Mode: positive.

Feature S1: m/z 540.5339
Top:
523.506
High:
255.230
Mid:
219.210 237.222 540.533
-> C34H70NO3+; most likely C34H66O3 as [M+NH4]+. No structure assigned. (p = 0.92). RT = 452 s.
Annotated peaks: 219.210 = C16H27+ | 237.222 = C16H29O+ | 523.506 = C34H67O3+ (NH3 lost) | 540.533 = C34H70NO3+ precursor
Candidates for C34H66O3 [M+NH4]+, with the chance of each: 18-hydroxyoctadecyl (Z)-hexadec-9-enoate, CCCCCCC=CCCCCCCCC(=O)OCCCCCCCCCCCCCCCCCCO, p=0.22 | CCCCCCCCC=CCCCCCCCCOC(=O)CCCCCCCCCCCCCCCO (in silico), p=0.13 | other, p=0.65

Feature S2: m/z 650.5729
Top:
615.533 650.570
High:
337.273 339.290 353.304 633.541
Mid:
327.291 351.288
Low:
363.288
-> Fragments are those of a diacylglycerol. Mass fits DG 37:3, C40H72O5, as [M+NH4]+. RT = 475 s.
Annotated peaks: 327.291 = C20H39O3+ | 337.273 = C21H37O3+ | 339.290 = C21H39O3+ | 351.288 = C22H39O3+ | 353.304 = C22H41O3+ | 615.533 = C40H71O4+ (H2O + NH3 lost) | 650.570 = C40H76NO5+ precursor

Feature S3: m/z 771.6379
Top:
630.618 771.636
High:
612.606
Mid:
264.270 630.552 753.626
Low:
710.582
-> C44H88N2O6P+; most likely C44H87N2O6P as [M+H]+. No structure assigned. Likely class: Organic phosphoric acids and derivatives. (p = 0.99). RT = 471 s.
Annotated peaks: 630.618 = C42H80NO2+ (C2H8NO4P lost) | 753.626 = C44H86N2O5P+ (H2O lost) | 771.636 = C44H88N2O6P+ precursor

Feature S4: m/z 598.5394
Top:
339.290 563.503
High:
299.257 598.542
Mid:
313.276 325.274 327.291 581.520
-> [M+NH4]+ of DG 15:0_18:1, C36H68O5 (rule-based lipid annotation). RT = 457 s.
Annotated peaks: 299.257 = C18H35O3+ | 313.276 = C19H37O3+ | 325.274 = C20H37O3+ | 327.291 = C20H39O3+ | 339.290 = C21H39O3+ | 563.503 = C36H67O4+ (H2O + NH3 lost) | 598.542 = C36H72NO5+ precursor

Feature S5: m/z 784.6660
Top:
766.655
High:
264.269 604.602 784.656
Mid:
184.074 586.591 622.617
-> C46H90NO8+; most likely C46H89NO8 as [M+H]+. No structure assigned. Likely class: Sphingolipids. (p = 1.00). RT = 473 s.
Annotated peaks: 184.074 = C9H12O4+• | 264.269 = C18H34N+ | 586.591 = C40H76NO+ (C6H14O7 lost) | 604.602 = C40H78NO2+ (C6H12O6 lost) | 622.617 = C40H80NO3+ (C6H10O5 lost) | 766.655 = C46H88NO7+ (H2O lost)

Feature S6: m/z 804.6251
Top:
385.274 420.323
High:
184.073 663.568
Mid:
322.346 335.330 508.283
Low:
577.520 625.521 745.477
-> Ion formula C46H88NNaO6P+; adduct and structure open. This ion alone may not settle the call. (p = 0.97). RT = 461 s.
Annotated peaks: 322.346 = C22H44N+

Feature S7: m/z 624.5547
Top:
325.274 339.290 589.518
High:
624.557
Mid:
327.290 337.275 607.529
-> Level 3: DG 17:1_18:1 | C38H70O5 | [M+NH4]+. Chain lengths come from the fragments; sn-positions and double-bond positions are open. RT = 464 s.
Annotated peaks: 325.274 = C20H37O3+ | 327.290 = C20H39O3+ | 337.275 = C21H37O3+ | 339.290 = C21H39O3+ | 589.518 = C38H69O4+ (H2O + NH3 lost) | 607.529 = C38H71O5+ (NH3 lost) | 624.557 = C38H74NO5+ precursor

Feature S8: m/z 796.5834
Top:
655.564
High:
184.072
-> Ion formula C45H83NO8P+; adduct and structure open. Likely class: Glycerophospholipids. (p = 0.94). RT = 448 s.
Annotated peaks: 184.072 = C9H12O4+• | 655.564 = C43H75O4+ (C2H8NO4P lost)

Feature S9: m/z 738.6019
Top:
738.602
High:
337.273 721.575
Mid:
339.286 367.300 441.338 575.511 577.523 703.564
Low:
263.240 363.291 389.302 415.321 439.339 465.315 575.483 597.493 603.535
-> Fragments are those of a diacylglycerol. Mass fits DG 18:2_26:6, C47H76O5, as [M+NH4]+. Chain lengths come from the fragments; sn-positions and double-bond positions are open. RT = 470 s.
Annotated peaks: 337.273 = C21H37O3+ | 363.291 = C23H39O3+ | 367.300 = C26H39O+ | 415.321 = C27H43O3+ | 439.339 = C26H47O5+ | 441.338 = C29H45O3+ | 575.483 = C40H63O2+ (C7H17NO3 lost) | 577.523 = C40H67NO+• | 603.535 = C39H71O4+ (C8H9NO lost) | 703.564 = C47H75O4+ (H2O + NH3 lost) | 721.575 = C47H77O5+ (NH3 lost) | 738.602 = C47H80NO5+ precursor

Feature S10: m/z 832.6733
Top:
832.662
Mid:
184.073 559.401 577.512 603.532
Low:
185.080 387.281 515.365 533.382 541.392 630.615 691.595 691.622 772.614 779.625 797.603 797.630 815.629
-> phosphatidylcholine; PC 39:0; C47H94NO8P; [M+H]+. RT = 473 s.
Annotated peaks: 184.073 = C5H15NO4P+ | 185.080 = C9H13O4+ | 630.615 = C42H80NO2+ | 691.622 = C44H83O5+ (C3H12NO3P lost)

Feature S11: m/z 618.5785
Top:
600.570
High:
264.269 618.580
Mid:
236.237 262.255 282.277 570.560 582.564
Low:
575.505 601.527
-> ceramide; Cer 18:1;O2/22:2; C40H75NO3; [M+H]+. RT = 457 s.
Annotated peaks: 236.237 = C16H30N+ | 264.269 = C18H34N+ | 570.560 = C39H72NO+ (CH4O2 lost) | 582.564 = C40H72NO+ (2 H2O lost) | 600.570 = C40H74NO2+ (H2O lost) | 618.580 = C40H76NO3+ precursor

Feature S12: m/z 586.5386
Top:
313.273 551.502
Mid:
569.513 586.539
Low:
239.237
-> diacylglycerol; DG 16:0_16:0; C35H68O5; [M+NH4]+. RT = 469 s.
Annotated peaks: 313.273 = C19H37O3+ | 551.502 = C35H67O4+ (H2O + NH3 lost) | 569.513 = C35H69O5+ (NH3 lost) | 586.539 = C35H72NO5+ precursor

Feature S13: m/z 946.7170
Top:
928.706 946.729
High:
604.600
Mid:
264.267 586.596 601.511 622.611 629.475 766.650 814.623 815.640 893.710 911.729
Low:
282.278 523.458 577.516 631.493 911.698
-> C52H100NO13+; most likely C52H99NO13 as [M+H]+. No structure assigned. Likely class: Sphingolipids. (p = 0.95). RT = 461 s.
Annotated peaks: 264.267 = C18H34N+ | 282.278 = C18H36NO+ | 604.600 = C40H78NO2+ | 622.611 = C40H80NO3+ | 766.650 = C50H86O5+• | 815.640 = C50H87O8+ (C2H13NO5 lost) | 928.706 = C52H98NO12+ (H2O lost) | 946.729 = C52H100NO13+ precursor

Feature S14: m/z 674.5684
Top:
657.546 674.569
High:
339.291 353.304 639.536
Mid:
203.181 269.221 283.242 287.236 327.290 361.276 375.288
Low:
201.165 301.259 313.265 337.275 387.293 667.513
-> Fragments are those of a diacylglycerol. Mass fits DG 39:5, C42H72O5, as [M+NH4]+. RT = 467 s.
Annotated peaks: 283.242 = C21H31+ | 287.236 = C20H31O+ | 327.290 = C20H39O3+ | 337.275 = C21H37O3+ | 339.291 = C21H39O3+ | 353.304 = C22H41O3+ | 361.276 = C23H37O3+ | 375.288 = C24H39O3+ | 639.536 = C42H71O4+ (H2O + NH3 lost) | 657.546 = C42H73O5+ (NH3 lost) | 674.569 = C42H76NO5+ precursor

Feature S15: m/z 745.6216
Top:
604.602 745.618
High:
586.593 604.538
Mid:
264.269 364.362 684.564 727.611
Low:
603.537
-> C42H86N2O6P+; most likely C42H85N2O6P as [M+H]+. No structure assigned. Likely class: Organic phosphoric acids and derivatives. (p = 0.97). RT = 471 s.
Annotated peaks: 264.269 = C18H34N+ | 586.593 = C40H76NO+ (C2H10NO5P lost) | 604.602 = C40H78NO2+ (C2H8NO4P lost) | 727.611 = C42H84N2O5P+ (H2O lost) | 745.618 = C42H86N2O6P+ precursor

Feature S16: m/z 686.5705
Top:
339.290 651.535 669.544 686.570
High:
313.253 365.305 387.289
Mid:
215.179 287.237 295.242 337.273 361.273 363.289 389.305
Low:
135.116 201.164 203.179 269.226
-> [M+NH4]+ of DG 40:6, C43H72O5 (rule-based lipid annotation). RT = 460 s.
Annotated peaks: 215.179 = C16H23+ | 287.237 = C20H31O+ | 295.242 = C22H31+ | 313.253 = C22H33O+ | 337.273 = C21H37O3+ | 339.290 = C21H39O3+ | 361.273 = C23H37O3+ | 363.289 = C23H39O3+ | 365.305 = C23H41O3+ | 387.289 = C25H39O3+ | 389.305 = C25H41O3+ | 651.535 = C43H71O4+ (H2O + NH3 lost) | 669.544 = C43H73O5+ (NH3 lost) | 686.570 = C43H76NO5+ precursor

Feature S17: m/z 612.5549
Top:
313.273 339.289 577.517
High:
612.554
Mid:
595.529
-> diacylglycerol; DG 16:0_18:1; C37H70O5; [M+NH4]+. RT = 472 s.
Annotated peaks: 313.273 = C19H37O3+ | 339.289 = C21H39O3+ | 577.517 = C37H69O4+ (H2O + NH3 lost) | 595.529 = C37H71O5+ (NH3 lost) | 612.554 = C37H74NO5+ precursor

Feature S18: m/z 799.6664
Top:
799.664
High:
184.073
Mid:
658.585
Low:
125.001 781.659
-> Fragments are those of a sphingomyelin. Mass fits SM 41:2;O2, C46H91N2O6P, as [M+H]+. Only the total of carbons and double bonds is known. RT = 460 s.
Annotated peaks: 184.073 = C5H15NO4P+ | 781.659 = C46H90N2O5P+ (H2O lost) | 799.664 = C46H92N2O6P+ precursor

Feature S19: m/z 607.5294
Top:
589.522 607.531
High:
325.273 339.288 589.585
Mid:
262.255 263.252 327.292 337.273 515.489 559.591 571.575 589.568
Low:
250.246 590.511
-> C38H71O5+; most likely C38H70O5 as [M+H]+. No structure assigned. Likely class: Glycerolipids. (p = 0.92). RT = 467 s.
Annotated peaks: 325.273 = C20H37O3+ | 337.273 = C21H37O3+ | 339.288 = C21H39O3+ | 589.522 = C38H69O4+ (H2O lost) | 607.531 = C38H71O5+ precursor

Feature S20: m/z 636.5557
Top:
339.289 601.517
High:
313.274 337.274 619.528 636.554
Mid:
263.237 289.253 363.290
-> diacylglycerol; DG 18:1_18:2; C39H70O5; [M+NH4]+. Chain lengths come from the fragments; sn-positions and double-bond positions are open. RT = 464 s.
Annotated peaks: 263.237 = C18H31O+ | 289.253 = C20H33O+ | 313.274 = C19H37O3+ | 337.274 = C21H37O3+ | 339.289 = C21H39O3+ | 363.290 = C23H39O3+ | 601.517 = C39H69O4+ (H2O + NH3 lost) | 619.528 = C39H71O5+ (NH3 lost) | 636.554 = C39H74NO5+ precursor

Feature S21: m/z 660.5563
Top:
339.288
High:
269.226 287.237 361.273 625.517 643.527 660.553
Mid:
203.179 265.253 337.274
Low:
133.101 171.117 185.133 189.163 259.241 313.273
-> Head-group and chain ions give diacylglycerol: DG 18:1_20:4, C41H70O5, [M+NH4]+. RT = 455 s.
Annotated peaks: 203.179 = C15H23+ | 265.253 = C18H33O+ | 269.226 = C20H29+ | 287.237 = C20H31O+ | 337.274 = C21H37O3+ | 339.288 = C21H39O3+ | 361.273 = C23H37O3+ | 625.517 = C41H69O4+ (H2O + NH3 lost) | 643.527 = C41H71O5+ (NH3 lost) | 660.553 = C41H74NO5+ precursor

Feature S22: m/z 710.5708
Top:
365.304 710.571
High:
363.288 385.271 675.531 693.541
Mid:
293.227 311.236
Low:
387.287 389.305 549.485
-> Level 3: DG 20:2_22:6 | C45H72O5 | [M+NH4]+. RT = 456 s.
Annotated peaks: 293.227 = C22H29+ | 311.236 = C22H31O+ | 363.288 = C23H39O3+ | 365.304 = C23H41O3+ | 675.531 = C45H71O4+ (H2O + NH3 lost) | 710.571 = C45H76NO5+ precursor

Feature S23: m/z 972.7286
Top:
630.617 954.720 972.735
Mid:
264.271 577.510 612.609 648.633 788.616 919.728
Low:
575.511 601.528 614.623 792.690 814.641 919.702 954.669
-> C54H101NO13, [M+H]+: Hex2Cer 42:2;O2 or an isomer (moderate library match). Only the total of carbons and double bonds is known. Class: dihexosylceramide. RT = 461 s.
Annotated peaks: 612.609 = C42H78NO+ | 630.617 = C42H80NO2+ | 972.735 = C54H102NO13+ precursor

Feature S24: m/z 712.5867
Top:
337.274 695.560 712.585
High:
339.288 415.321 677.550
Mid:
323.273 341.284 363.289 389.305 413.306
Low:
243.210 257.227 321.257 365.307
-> Lipid: DG 42:7 (C45H74O5, [M+NH4]+). Sum composition; the individual chains are not resolved. RT = 465 s.
Annotated peaks: 243.210 = C18H27+ | 323.273 = C24H35+ | 337.274 = C21H37O3+ | 339.288 = C21H39O3+ | 341.284 = C24H37O+ | 363.289 = C23H39O3+ | 389.305 = C25H41O3+ | 413.306 = C27H41O3+ | 415.321 = C27H43O3+ | 677.550 = C45H73O4+ (H2O + NH3 lost) | 695.560 = C45H75O5+ (NH3 lost) | 712.585 = C45H78NO5+ precursor

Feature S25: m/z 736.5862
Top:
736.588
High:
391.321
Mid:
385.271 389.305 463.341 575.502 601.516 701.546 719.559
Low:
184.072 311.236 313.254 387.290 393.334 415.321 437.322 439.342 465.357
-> Fragments are those of a diacylglycerol. Mass fits DG 44:9, C47H74O5, as [M+NH4]+. RT = 465 s.
Annotated peaks: 311.236 = C22H31O+ | 313.254 = C22H33O+ | 387.290 = C25H39O3+ | 389.305 = C25H41O3+ | 391.321 = C25H43O3+ | 415.321 = C27H43O3+ | 439.342 = C26H47O5+ | 463.341 = C28H47O5+ | 465.357 = C28H49O5+ | 575.502 = C37H67O4+ (C10H11NO lost) | 719.559 = C47H75O5+ (NH3 lost) | 736.588 = C47H78NO5+ precursor

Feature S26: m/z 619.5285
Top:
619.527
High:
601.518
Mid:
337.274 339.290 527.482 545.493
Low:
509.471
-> Ion formula C39H71O5+; adduct and structure open. Likely class: Glycerolipids. (p = 1.00). RT = 457 s.
Annotated peaks: 337.274 = C21H37O3+ | 339.290 = C21H39O3+ | 509.471 = C36H61O+ (C3H10O4 lost) | 527.482 = C36H63O2+ (C3H8O3 lost) | 545.493 = C36H65O3+ (C3H6O2 lost) | 601.518 = C39H69O4+ (H2O lost) | 619.527 = C39H71O5+ precursor

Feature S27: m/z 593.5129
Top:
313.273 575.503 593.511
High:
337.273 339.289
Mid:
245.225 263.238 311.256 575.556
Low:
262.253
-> C37H69O5+; most likely C37H68O5 as [M+H]+. No structure assigned. Likely class: Glycerolipids. (p = 0.99). RT = 453 s.
Annotated peaks: 263.238 = C18H31O+ | 313.273 = C19H37O3+ | 337.273 = C21H37O3+ | 339.289 = C21H39O3+ | 575.503 = C37H67O4+ (H2O lost) | 593.511 = C37H69O5+ precursor

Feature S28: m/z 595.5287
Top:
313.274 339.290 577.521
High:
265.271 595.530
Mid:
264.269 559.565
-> Tentative composition C37H71O5+. RT = 475 s.
Annotated peaks: 313.274 = C19H37O3+ | 339.290 = C21H39O3+ | 577.521 = C37H69O4+ (H2O lost) | 595.530 = C37H71O5+ precursor

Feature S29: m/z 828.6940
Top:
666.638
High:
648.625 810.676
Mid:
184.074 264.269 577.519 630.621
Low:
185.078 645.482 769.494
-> C48H94NO9+; most likely C48H93NO9 as [M+H]+. No structure assigned. Likely class: Sphingolipids. (p = 0.95). RT = 461 s.
Annotated peaks: 184.074 = C9H12O4+• | 264.269 = C18H34N+ | 577.519 = C37H69O4+ | 630.621 = C42H80NO2+ (C6H14O7 lost) | 648.625 = C42H82NO3+ (C6H12O6 lost) | 666.638 = C42H84NO4+ (C6H10O5 lost)

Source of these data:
Organism: Mus musculus
Run details: genotype: Bmal1 knockdown (shBmal1 adenovirus); method: positive mode; treatment: 5% ethanol diet, 10 days; material: liver tissue (pooled)
Title: Metabolomics Workbench ST000674 - GNPS - Bmal1-ethanol based diet and liver injury
